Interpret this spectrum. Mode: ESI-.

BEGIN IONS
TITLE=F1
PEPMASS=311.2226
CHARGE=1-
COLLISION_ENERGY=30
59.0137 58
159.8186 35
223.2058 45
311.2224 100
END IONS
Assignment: The ion is C18H31O4-. RT 4.8 min.
Fragment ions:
- m/z 311.2224 precursor
- m/z 223.2058 C15H27O- (C3H4O3 lost)
- m/z 59.0137 C2H3O2-

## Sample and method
Sample origin: Caenorhabditis elegans
MS platform: Thermo Orbitrap ID-X Tribrid
Preparation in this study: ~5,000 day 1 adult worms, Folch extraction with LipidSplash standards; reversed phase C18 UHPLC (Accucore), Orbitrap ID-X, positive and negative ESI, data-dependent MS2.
Sample metadata: medium: NGM plates with OP50, 51 mM NaCl; material: whole worms (day 1 adults); method: negative mode lipidomics, C18; genotype: osm-8(dr170) ptr-23(dr180) double mutant; time: day 1 adult
Study: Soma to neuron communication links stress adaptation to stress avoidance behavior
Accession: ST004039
